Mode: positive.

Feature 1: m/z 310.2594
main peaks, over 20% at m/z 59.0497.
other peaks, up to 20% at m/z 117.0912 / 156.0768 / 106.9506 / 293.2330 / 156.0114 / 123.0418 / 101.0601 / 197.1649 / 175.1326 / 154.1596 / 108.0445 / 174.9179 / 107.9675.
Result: Likely formula C15H32O5 ([M+NH4]+, ion C15H36NO5+). Class: Organooxygen compounds. Eluted at 3.8 min.
Candidates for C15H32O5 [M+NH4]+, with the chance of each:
- CC(O)COC(C)COC(C)COC(C)COC(C)C (26%)
- 2-[2-[2-(2-propoxypropoxy)propoxy]propoxy]propan-1-ol, CCCOC(C)COC(C)COC(C)COC(C)CO (in silico) (8%)
- CCCOCC(C)OCC(C)OCC(C)OCC(C)O (7%)
- CC(C)OC(C)COC(C)COC(C)COC(C)CO (5%)
- something else (54%)

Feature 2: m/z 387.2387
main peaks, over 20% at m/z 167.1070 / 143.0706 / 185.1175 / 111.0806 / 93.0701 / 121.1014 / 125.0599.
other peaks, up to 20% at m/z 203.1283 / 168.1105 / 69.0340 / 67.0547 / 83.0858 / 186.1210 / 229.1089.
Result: Neutral formula C20H34O7 ([M+H]+); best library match 2-[5-[2-[2-[5-(2-hydroxypropyl)oxolan-2-yl]propanoyloxy]propyl]oxolan-2-yl]propanoic acid, SMILES CC(O)CC1CCC(C(C)C(=O)OC(C)CC2CCC(C(C)C(=O)O)O2)O1. Regioisomers cannot be ruled out by MS2. Belongs to Carboxylic acids and derivatives. Eluted at 3.9 min.

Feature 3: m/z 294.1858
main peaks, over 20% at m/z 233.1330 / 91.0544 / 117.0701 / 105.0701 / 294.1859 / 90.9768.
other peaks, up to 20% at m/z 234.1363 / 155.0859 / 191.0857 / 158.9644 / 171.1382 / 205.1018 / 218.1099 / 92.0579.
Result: Composition C20H24NO+; not identified further. Class: Dibenzocycloheptenes. Eluted at 3.7 min.

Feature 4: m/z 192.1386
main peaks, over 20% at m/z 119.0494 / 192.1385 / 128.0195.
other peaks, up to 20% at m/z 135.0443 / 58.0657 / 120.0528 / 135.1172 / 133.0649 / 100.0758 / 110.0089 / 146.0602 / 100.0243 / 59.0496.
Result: Composition C12H18NO+; not identified further. Class: Benzene and substituted derivatives. Eluted at 3.8 min.

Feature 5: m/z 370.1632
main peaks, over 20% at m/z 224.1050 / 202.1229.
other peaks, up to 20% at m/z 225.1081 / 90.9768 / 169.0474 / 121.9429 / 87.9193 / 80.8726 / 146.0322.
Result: Not annotated. Eluted at 3.8 min.

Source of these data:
Instrument: Q Exactive
Study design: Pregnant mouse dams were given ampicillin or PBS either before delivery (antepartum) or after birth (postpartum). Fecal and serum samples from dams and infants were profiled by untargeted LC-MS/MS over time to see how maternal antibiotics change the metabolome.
Sample: method: C18 positive mode DDA Q Exactive; run type: pooled QC
Dataset: Maternal Infant Mouse Antibiotics
MassIVE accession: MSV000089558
